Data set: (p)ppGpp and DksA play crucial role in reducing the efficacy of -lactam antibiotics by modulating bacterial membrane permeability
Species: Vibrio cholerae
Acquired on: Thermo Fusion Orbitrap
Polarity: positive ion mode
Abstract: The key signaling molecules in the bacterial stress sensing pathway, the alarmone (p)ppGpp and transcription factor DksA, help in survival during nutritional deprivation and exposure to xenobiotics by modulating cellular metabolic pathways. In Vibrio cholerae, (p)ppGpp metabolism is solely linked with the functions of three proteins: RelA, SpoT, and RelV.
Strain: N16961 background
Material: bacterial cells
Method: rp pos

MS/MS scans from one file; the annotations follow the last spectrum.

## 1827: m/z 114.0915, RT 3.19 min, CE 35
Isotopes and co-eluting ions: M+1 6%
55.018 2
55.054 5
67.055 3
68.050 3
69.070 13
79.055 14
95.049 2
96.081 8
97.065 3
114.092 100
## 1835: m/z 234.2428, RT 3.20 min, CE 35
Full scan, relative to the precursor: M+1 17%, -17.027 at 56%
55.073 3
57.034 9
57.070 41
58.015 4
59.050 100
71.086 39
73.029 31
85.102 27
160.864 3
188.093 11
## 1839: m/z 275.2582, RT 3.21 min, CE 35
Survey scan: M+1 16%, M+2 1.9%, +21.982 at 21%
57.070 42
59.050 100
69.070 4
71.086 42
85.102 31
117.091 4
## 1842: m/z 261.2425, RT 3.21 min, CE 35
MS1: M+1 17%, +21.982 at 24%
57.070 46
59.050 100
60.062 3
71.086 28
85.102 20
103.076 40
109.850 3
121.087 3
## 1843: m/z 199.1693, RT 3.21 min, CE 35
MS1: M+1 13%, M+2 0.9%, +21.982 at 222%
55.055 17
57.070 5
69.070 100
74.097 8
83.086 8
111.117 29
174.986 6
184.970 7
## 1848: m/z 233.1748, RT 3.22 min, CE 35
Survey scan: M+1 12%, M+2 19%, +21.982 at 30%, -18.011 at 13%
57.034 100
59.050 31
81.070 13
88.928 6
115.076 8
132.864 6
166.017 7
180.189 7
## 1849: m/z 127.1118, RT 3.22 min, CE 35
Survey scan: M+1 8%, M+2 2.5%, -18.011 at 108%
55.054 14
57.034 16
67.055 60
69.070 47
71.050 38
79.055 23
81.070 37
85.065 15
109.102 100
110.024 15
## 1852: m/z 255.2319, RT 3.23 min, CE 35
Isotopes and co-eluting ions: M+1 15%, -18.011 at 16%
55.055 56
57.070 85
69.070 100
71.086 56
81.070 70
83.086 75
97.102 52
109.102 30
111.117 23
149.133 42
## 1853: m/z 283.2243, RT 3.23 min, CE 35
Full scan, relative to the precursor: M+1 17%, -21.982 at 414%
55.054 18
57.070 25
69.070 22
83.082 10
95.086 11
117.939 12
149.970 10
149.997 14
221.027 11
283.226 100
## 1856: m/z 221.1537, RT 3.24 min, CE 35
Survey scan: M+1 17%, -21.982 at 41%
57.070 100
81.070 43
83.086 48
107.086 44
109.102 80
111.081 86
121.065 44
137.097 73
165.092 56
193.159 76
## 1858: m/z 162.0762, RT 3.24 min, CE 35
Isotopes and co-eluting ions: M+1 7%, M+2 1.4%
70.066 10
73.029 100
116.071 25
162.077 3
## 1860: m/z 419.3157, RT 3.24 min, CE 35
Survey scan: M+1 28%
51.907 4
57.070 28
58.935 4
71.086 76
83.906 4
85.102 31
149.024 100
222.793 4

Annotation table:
1827 (114.0915): Composition C6H12NO+; not identified further.
Peaks: m/z 55.018 C3H3O+ (C3H9N lost); m/z 55.054 C4H7+ (C2H5NO lost); m/z 67.055 C5H7+ (CH5NO lost); m/z 68.050 C4H6N+ (C2H6O lost); m/z 69.070 C5H9+ (CH3NO lost); m/z 79.055 C6H7+ (H2O + NH3 lost); m/z 96.081 C6H10N+ (H2O lost); m/z 97.065 C6H9O+ (NH3 lost); m/z 114.092 C6H12NO+ (precursor)
1835 (234.2428): Likely formula C13H28O2 ([M+NH4]+, ion C13H32NO2+). Likely class: Organooxygen compounds.
Peaks: m/z 57.034 C3H5O+ (C10H27NO lost); m/z 57.070 C4H9+ (C9H23NO2 lost); m/z 59.050 C3H7O+ (C10H25NO lost); m/z 71.086 C5H11+ (C8H21NO2 lost); m/z 85.102 C6H13+ (C7H19NO2 lost)
1839 (275.2582): Likely formula C16H34O3 ([M+H]+, ion C16H35O3+). (p = 0.99).
Peaks: m/z 57.070 C4H9+; m/z 59.050 C3H7O+; m/z 69.070 C5H9+; m/z 71.086 C5H11+; m/z 85.102 C6H13+ (C10H22O3 lost)
Chance of each structure for C16H34O3 [M+H]+: 1-(1-decoxypropan-2-yloxy)propan-2-ol, CCCCCCCCCCOCC(C)OCC(C)O 0.11; CC(C)CCCC(C)CCOCC(C)OCC(C)O (in silico) 0.08; something else 0.81
1842 (261.2425): Likely formula C15H32O3 ([M+H]+, ion C15H33O3+). Likely class: Organooxygen compounds. (p = 0.97).
Peaks: m/z 57.070 C4H9+; m/z 59.050 C3H7O+; m/z 71.086 C5H11+ (C10H22O3 lost); m/z 85.102 C6H13+ (C9H20O3 lost); m/z 103.076 C5H11O2+ (C10H22O lost)
Chance of each structure for C15H32O3 [M+H]+: 1-[2-(2-methoxyethoxy)ethoxy]decane, CCCCCCCCCCOCCOCCOC 0.45; something else 0.55
1843 (199.1693): Composition C12H23O2+; not identified further.
Peaks: m/z 55.055 C4H7+ (C8H16O2 lost); m/z 57.070 C4H9+ (C8H14O2 lost); m/z 69.070 C5H9+ (C7H14O2 lost); m/z 83.086 C6H11+ (C6H12O2 lost); m/z 111.117 C8H15+ (C4H8O2 lost)
1848 (233.1748): Composition C12H25O4+; not identified further.
Peaks: m/z 57.034 C3H5O+ (C9H20O3 lost); m/z 59.050 C3H7O+ (C9H18O3 lost); m/z 81.070 C6H9+ (C6H16O4 lost); m/z 115.076 C6H11O2+ (C6H14O2 lost)
Chance of each structure: C=CCOCC(C)OCC(C)OCC(C)O as [M+H]+ 0.05; Tetrapropylene glycol, CC(O)COC(C)COC(C)COC(C)CO as [M+H-H2O]+ 0.05; something else 0.90
1849 (127.1118): Likely formula C8H14O ([M+H]+, ion C8H15O+). (p = 0.92).
Peaks: m/z 55.054 C4H7+ (C4H8O lost); m/z 57.034 C3H5O+ (C5H10 lost); m/z 67.055 C5H7+ (C3H8O lost); m/z 69.070 C5H9+ (C3H6O lost); m/z 71.050 C4H7O+ (C4H8 lost); m/z 79.055 C6H7+ (C2H8O lost); m/z 81.070 C6H9+ (C2H6O lost); m/z 85.065 C5H9O+ (C3H6 lost); m/z 109.102 C8H13+ (H2O lost)
1852 (255.2319): Composition C16H31O2+; not identified further. (p = 1.00).
Peaks: m/z 55.055 C4H7+; m/z 57.070 C4H9+ (C12H22O2 lost); m/z 69.070 C5H9+ (C11H22O2 lost); m/z 71.086 C5H11+ (C11H20O2 lost); m/z 81.070 C6H9+ (C10H22O2 lost); m/z 83.086 C6H11+ (C10H20O2 lost); m/z 97.102 C7H13+ (C9H18O2 lost); m/z 109.102 C8H13+ (C8H18O2 lost); m/z 111.117 C8H15+ (C8H16O2 lost)
1853 (283.2243): Likely formula C15H32O3 ([M+Na]+, ion C15H32NaO3+). Likely class: Organooxygen compounds. This ion alone may not settle the call.
Peaks: m/z 55.054 C4H7+; m/z 57.070 C4H9+; m/z 69.070 C5H9+; m/z 95.086 C7H11+ (C8H21NaO3 lost); m/z 283.226 C15H32NaO3+ (precursor)
1856 (221.1537): Composition C14H21O2+; not identified further. (p = 1.00).
Peaks: m/z 57.070 C4H9+ (C10H12O2 lost); m/z 81.070 C6H9+ (C8H12O2 lost); m/z 83.086 C6H11+ (C8H10O2 lost); m/z 107.086 C8H11+ (C6H10O2 lost); m/z 109.102 C8H13+ (C6H8O2 lost); m/z 111.081 C7H11O+ (C7H10O lost); m/z 121.065 C8H9O+ (C6H12O lost); m/z 137.097 C9H13O+ (C5H8O lost); m/z 165.092 C10H13O2+ (C4H8 lost); m/z 193.159 C13H21O+ (CO lost)
1858 (162.0762): Composition C6H12NO4+; not identified further. (p = 0.99).
Peaks: m/z 70.066 C4H8N+ (C2H4O4 lost); m/z 73.029 C3H5O2+ (C3H7NO2 lost); m/z 116.071 C5H10NO2+ (CH2O2 lost); m/z 162.077 C6H12NO4+ (precursor)
1860 (419.3157): C26H43O4+ fits the precursor and fragments; [M+H]+ of C26H42O4. Structure not assigned.
Peaks: m/z 57.070 C4H9+; m/z 71.086 C5H11+; m/z 85.102 C6H13+; m/z 149.024 C8H5O3+
